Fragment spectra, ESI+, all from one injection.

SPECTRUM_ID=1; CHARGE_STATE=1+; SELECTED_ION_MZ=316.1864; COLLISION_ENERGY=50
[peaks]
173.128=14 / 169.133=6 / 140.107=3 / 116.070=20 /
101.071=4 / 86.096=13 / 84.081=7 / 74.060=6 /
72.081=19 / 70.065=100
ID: Likely formula C14H25N3O5 ([M+H]+, ion C14H26N3O5+). Likely class: Carboxylic acids and derivatives. RT = 6.4 min.
Assigned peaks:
  70.065 C4H8N+
  72.081 C4H10N+
  74.060 C3H8NO+
  84.081 C5H10N+
  86.096 C5H12N+
  101.071 C4H9N2O+
  116.070 C5H10NO2+
  169.133 C9H17N2O+
  173.128 C8H17N2O2+
Chance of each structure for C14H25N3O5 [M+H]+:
  Thr-Val-Pro, CC(C)C(NC(=O)C(N)C(C)O)C(=O)N1CCCC1C(=O)O (0.20)
  something else (0.80)

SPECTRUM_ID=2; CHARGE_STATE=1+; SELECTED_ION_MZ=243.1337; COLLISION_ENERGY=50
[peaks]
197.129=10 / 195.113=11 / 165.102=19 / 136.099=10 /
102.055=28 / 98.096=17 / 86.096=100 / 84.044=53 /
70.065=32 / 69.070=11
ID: Likely formula C11H18N2O4 ([M+H]+, ion C11H19N2O4+). RT = 6.4 min.
Assigned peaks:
  69.070 C5H9+
  70.065 C4H8N+
  84.044 C4H6NO+
  86.096 C5H12N+
  98.096 C6H12N+
  102.055 C4H8NO2+
  136.099 C8H12N2+•
  165.102 C9H13N2O+ loss of C2H6O3
  195.113 C10H15N2O2+ loss of CH4O2
  197.129 C10H17N2O2+ loss of CH2O2

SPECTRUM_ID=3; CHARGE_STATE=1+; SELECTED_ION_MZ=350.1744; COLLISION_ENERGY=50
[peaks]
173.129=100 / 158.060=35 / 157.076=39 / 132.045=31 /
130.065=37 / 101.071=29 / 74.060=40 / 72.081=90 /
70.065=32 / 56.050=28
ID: Likely formula C14H27N3O5S ([M+H]+, ion C14H28N3O5S+). Likely class: Carboxylic acids and derivatives. RT = 6.4 min.
Assigned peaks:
  56.050 C3H6N+
  70.065 C4H8N+
  72.081 C4H10N+
  74.060 C3H8NO+
  101.071 C4H9N2O+
  130.065 C9H8N+
  132.045 C8H6NO+
  157.076 C10H9N2+
  158.060 C10H8NO+
  173.129 C8H17N2O2+
Chance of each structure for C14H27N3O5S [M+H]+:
  Thr-Val-Met, CSCCC(NC(=O)C(NC(=O)C(N)C(C)O)C(C)C)C(=O)O (0.49)
  Val-Thr-Met, CSCCC(NC(=O)C(NC(=O)C(N)C(C)C)C(C)O)C(=O)O (0.03)
  something else (0.48)

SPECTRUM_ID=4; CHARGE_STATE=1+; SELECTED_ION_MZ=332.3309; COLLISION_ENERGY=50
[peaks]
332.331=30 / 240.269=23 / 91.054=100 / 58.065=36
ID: Ion formula C23H42N+; adduct and structure open. Likely class: Benzene and substituted derivatives. RT = 6.4 min.
Assigned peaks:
  58.065 C3H8N+
  91.054 C7H7+
  240.269 C16H34N+ loss of C7H8
  332.331 C23H42N+ (precursor)

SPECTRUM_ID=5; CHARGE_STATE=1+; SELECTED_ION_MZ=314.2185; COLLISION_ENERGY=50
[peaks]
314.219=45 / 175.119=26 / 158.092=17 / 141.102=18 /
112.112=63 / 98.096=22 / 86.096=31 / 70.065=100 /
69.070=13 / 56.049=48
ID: Likely formula C14H27N5O3 ([M+H]+, ion C14H28N5O3+). Likely class: Carboxylic acids and derivatives. RT = 6.4 min.
Assigned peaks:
  56.049 C3H6N+
  69.070 C5H9+
  70.065 C4H8N+
  86.096 C5H12N+
  98.096 C6H12N+
  112.112 C7H14N+
  141.102 C7H13N2O+
  158.092 C6H12N3O2+
  175.119 C6H15N4O2+
  314.219 C14H28N5O3+ (precursor)

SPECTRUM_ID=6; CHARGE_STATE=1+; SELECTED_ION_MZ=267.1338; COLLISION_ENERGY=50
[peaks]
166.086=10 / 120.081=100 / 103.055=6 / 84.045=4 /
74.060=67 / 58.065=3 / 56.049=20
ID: Formula C13H18N2O4, ion [M+H]+. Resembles H-Thr-Phe-OH (CC(O)C(N)C(=O)NC(Cc1ccccc1)C(=O)O) but not peak for peak; possibly an isomer. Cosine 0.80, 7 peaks. RT = 6.4 min.
Assigned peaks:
  56.049 C3H6N+
  58.065 C3H8N+
  74.060 C3H8NO+
  84.045 C4H6NO+
  120.081 C8H10N+
  166.086 C9H12NO2+

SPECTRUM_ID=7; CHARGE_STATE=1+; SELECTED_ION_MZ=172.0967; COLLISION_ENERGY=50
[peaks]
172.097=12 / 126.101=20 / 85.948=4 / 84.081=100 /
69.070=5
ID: Likely formula C8H13NO3 ([M+H]+, ion C8H14NO3+). RT = 6.4 min.
Assigned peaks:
  69.070 C5H9+
  84.081 C5H10N+ loss of C3H4O3
  172.097 C8H14NO3+ (precursor)

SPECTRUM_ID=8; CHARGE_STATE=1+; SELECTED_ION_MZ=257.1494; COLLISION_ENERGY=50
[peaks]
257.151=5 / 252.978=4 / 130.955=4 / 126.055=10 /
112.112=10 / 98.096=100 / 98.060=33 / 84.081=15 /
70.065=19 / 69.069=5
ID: Likely formula C12H20N2O4 ([M+H]+, ion C12H21N2O4+). Likely class: Carboxylic acids and derivatives. RT = 6.4 min.
Assigned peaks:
  69.069 C5H9+
  70.065 C4H8N+
  84.081 C5H10N+
  98.060 C5H8NO+
  98.096 C6H12N+
  112.112 C7H14N+
  126.055 C6H8NO2+
  257.151 C12H21N2O4+ (precursor)
Chance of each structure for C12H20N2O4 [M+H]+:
  CCC(C)C(NC(=O)CN1CCCC1=O)C(=O)O (0.10)
  CC(C)CC(NC(=O)C1CCCN1C=O)C(=O)O (in silico) (0.06)
  CCC(C)C(NC(=O)C1CCCN1C=O)C(=O)O (in silico) (0.05)
  CC(C)CC(NC(=O)CN1CCCC1=O)C(=O)O (0.03)
  something else (0.76)

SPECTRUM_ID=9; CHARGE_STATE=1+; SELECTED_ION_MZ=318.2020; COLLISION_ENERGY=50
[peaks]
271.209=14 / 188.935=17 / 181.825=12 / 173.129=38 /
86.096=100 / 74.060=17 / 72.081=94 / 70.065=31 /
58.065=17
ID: Likely formula C14H27N3O5 ([M+H]+, ion C14H28N3O5+). RT = 6.4 min.
Assigned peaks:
  58.065 C3H8N+
  70.065 C4H8N+
  72.081 C4H10N+
  74.060 C3H8NO+
  86.096 C5H12N+
  173.129 C8H17N2O2+
Chance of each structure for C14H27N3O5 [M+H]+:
  Leu-Ser-Val, CC(C)CC(N)C(=O)NC(CO)C(=O)NC(C(=O)O)C(C)C (0.12)
  Ser-Leu-Val, CC(C)CC(NC(=O)C(N)CO)C(=O)NC(C(=O)O)C(C)C (0.04)
  something else (0.84)

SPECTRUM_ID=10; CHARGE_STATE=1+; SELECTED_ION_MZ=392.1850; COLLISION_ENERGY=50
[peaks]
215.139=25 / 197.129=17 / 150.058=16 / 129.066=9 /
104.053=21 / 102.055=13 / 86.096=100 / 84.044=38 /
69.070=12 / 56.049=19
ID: Likely formula C16H29N3O6S ([M+H]+, ion C16H30N3O6S+). Likely class: Polypeptides. RT = 6.4 min.
Assigned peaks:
  56.049 C3H6N+
  69.070 C5H9+
  84.044 C4H6NO+
  86.096 C5H12N+
  102.055 C4H8NO2+
  104.053 C4H10NS+
  129.066 C5H9N2O2+
  150.058 C5H12NO2S+
  197.129 C10H17N2O2+
  215.139 C10H19N2O3+
Chance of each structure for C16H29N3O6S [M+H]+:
  Glu-Ile-Met, CCC(C)C(NC(=O)C(N)CCC(=O)O)C(=O)NC(CCSC)C(=O)O (0.46)
  Glu-Leu-Met, CSCCC(NC(=O)C(CC(C)C)NC(=O)C(N)CCC(=O)O)C(=O)O (0.07)
  something else (0.47)

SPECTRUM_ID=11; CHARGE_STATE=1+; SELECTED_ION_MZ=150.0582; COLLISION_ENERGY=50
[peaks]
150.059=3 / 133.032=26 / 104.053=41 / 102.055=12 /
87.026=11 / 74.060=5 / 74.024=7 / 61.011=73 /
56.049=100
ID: Putatively Methionine (C5H11NO2S, [M+H]+): CSCCC(N)C(=O)O. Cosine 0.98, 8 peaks. Possibly an in-source product of scan 10. RT = 6.4 min.
Assigned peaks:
  56.049 C3H6N+ loss of C2H6O2S
  61.011 C2H5S+ loss of C3H7NO2
  74.024 C2H4NO2+ loss of C3H8S
  74.060 C3H8NO+ loss of C2H4OS
  87.026 C4H7S+ loss of CH5NO2
  102.055 C4H8NO2+ loss of CH4S
  104.053 C4H10NS+ loss of CH2O2
  133.032 C5H9O2S+ loss of NH3
  150.059 C5H12NO2S+ (precursor)

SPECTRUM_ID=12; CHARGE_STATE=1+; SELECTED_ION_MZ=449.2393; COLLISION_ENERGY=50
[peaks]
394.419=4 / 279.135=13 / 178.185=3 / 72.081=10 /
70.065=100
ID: Likely formula C22H32N4O6 ([M+H]+, ion C22H33N4O6+). Likely class: Polypeptides. RT = 6.4 min.
Assigned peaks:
  70.065 C4H8N+
  72.081 C4H10N+
  279.135 C14H19N2O4+
Chance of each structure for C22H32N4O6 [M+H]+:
  CC(N)C(=O)NC(C(=O)N1CCCC1C(=O)NC(Cc1ccc(O)cc1)C(=O)O)C(C)C (in silico) (0.10)
  something else (0.90)

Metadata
Organism: Escherichia coli
Acquired on: Thermo Orbitrap Exploris 240
Material: culture supernatant
Strain: clinical isolate
Dose: 4x MIC
Time: 4 h
Title: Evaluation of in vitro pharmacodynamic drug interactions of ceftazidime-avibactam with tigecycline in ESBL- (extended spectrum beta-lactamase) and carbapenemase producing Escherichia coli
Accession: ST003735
